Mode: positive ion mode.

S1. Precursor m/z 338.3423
- 55.0567 40
- 57.0718 37
- 69.0715 49
- 71.0871 21
- 81.0704 30 C6H9+
- 83.0869 52
- 95.0861 30 C7H11+
- 97.1017 42 C7H13+
- 114.0923 21 C6H12NO+
- 121.1017 41 C9H13+
- 123.1167 21 C9H15+
- 125.0956 19 C8H13O+
- 128.1074 23 C7H14NO+
- 135.1168 53 C10H15+
- 149.1324 45 C11H17+
- 163.1480 29 C12H19+
- 177.1628 19 C13H21+
- 226.2161 20 C14H28NO+
- 254.2505 19
- 303.3049 176 C22H39+ (H2O + NH3 lost)
- 321.3163 263 C22H41O+ (NH3 lost)
- 338.3412 999 C22H44NO+ precursor
What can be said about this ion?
The ion is C22H44NO+. RT = 4.4 min

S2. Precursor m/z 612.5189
- 279.2325 155 C18H31O2+
- 297.2442 45 C18H33O3+
- 315.2526 49 C18H35O4+
- 391.3565 140 C26H47O2+
- 405.3739 116 C27H49O2+
- 435.3491 171
- 541.4587 61 C36H61O3+ (H9NO3 lost)
- 552.4377 48
- 559.4703 529 C36H63O4+ (2 H2O + NH3 lost)
- 577.4822 999 C36H65O5+ (H2O + NH3 lost)
- 595.4912 665 C36H67O6+ (NH3 lost)
- 612.5179 182 C36H70NO6+ precursor
What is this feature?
Likely formula C36H66O6 ([M+NH4]+, ion C36H70NO6+). RT = 2.3 min

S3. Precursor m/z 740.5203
- 313.2735 115 C19H37O3+
- 599.5033 999 C39H67O4+
- 740.5233 740 C41H75NO8P+ precursor
Annotation?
The ion is C41H75NO8P+. Likely class: Glycerophospholipids. RT = 6.4 min

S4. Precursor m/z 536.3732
- 104.1079 46 C5H14NO+
- 124.9996 17 C2H6O4P+
- 184.0742 196 C5H15NO4P+
- 221.1552 24 C14H21O2+
- 223.1687 24 C14H23O2+
- 279.2298 48 C18H31O2+
- 280.2342 47
- 295.1928 17
- 296.1976 34 C13H31NO4P+
- 329.2801 16
- 347.2940 24
- 355.2172 19
- 419.3114 40
- 439.1601 60
- 457.1772 25
- 465.3557 17
- 495.2072 23
- 495.2332 18
- 501.3926 99
- 518.3601 56 C27H53NO6P+ (H2O lost)
- 519.4023 111
- 536.3674 999 C27H55NO7P+ precursor
Identity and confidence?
[M+H]+ of LPC 19:1, C27H54NO7P (rule-based lipid annotation). RT = 2.3 min

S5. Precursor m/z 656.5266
- 133.1030 55
- 159.1194 35
- 161.1334 41 C12H17+
- 185.1315 33 C14H17+
- 197.1358 56
- 201.1639 59 C15H21+
- 267.2140 148
- 269.2308 60
- 285.2197 65 C20H29O+
- 309.0490 110
- 311.2509 78
- 327.0575 38
- 335.2620 201 C24H33N+•
- 337.2752 712 C21H37O3+
- 359.2581 119 C23H35O3+
- 361.2818 37
- 591.3729 240
- 603.5377 42
- 621.4244 64
- 621.4887 750 C41H65O4+ (H2O + NH3 lost)
- 639.4918 513
- 656.5213 999 C41H70NO5+ precursor
What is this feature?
Precursor ion composition C41H70NO5+; no structure assigned. RT = 6.9 min

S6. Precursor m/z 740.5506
- 184.0738 185 C5H15NO4P+
- 599.5021 999 C39H67O4+
Which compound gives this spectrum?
The ion is C42H79NO7P+. RT = 6.2 min

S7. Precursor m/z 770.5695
- 184.0732 312 C5H15NO4P+
- 579.5372 17
- 580.5358 21
- 581.5372 111
- 758.5678 82
- 759.5707 31
- 760.5703 14
- 770.5671 999 C43H81NO8P+ precursor
Annotation?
The ion is best explained as C43H81NO8P+. RT = 6.4 min

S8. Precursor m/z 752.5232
- 132.1347 9
- 184.0732 224 C5H15NO4P+
- 413.2668 193
- 752.5187 999 C42H75NO8P+ precursor
Best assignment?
Fragments are those of a phosphatidylcholine. Mass fits PC 34:5, C42H74NO8P, as [M+H]+. RT = 5.3 min

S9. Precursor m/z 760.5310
- 125.0002 60 C2H6O4P+
- 184.0728 999 C5H15NO4P+
- 185.0760 531
- 186.0779 266
- 758.1476 70
Annotation?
ether phosphatidylcholine; PC O-36:8; C44H74NO7P; [M+H]+. RT = 6.4 min

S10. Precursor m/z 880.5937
- 603.5353 999 C39H71O4+
- 863.5613 145 C45H84O13P+ (NH3 lost)
- 880.5858 143 C45H87NO13P+ precursor
Annotation?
Likely formula C45H83O13P ([M+NH4]+, ion C45H87NO13P+). Likely class: Glycerophospholipids. RT = 5.7 min

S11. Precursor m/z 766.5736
- 184.0731 350 C5H15NO4P+
- 581.5375 28
- 625.5175 283
- 733.5550 18
- 758.5690 437
- 766.5694 999 C44H81NO7P+ precursor
Annotation?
[M+H]+ of PC O-36:5, C44H80NO7P (rule-based lipid annotation). RT = 6.4 min

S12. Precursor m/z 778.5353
- 184.0738 190 C5H15NO4P+
- 223.0624 12
- 266.9983 19
- 281.0491 21
- 341.0191 23
- 343.0201 26
- 355.0676 52
- 356.0729 18
- 357.0692 30
- 371.1010 24
- 373.0992 37
- 388.3521 15
- 413.2643 179 C19H42O7P+
- 431.0864 22
- 445.1234 21
- 446.1172 21
- 447.1221 15
- 503.1157 12
- 504.1231 15
- 521.1434 17
- 743.1987 21
- 778.5356 999 C44H77NO8P+ precursor
Best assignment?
Fragments are those of a phosphatidylcholine. Mass fits PC 36:6, C44H76NO8P, as [M+H]+. Sum composition; the individual chains are not resolved. RT = 5.4 min

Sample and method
This injection: run type: pooled QC; method: positive mode
Data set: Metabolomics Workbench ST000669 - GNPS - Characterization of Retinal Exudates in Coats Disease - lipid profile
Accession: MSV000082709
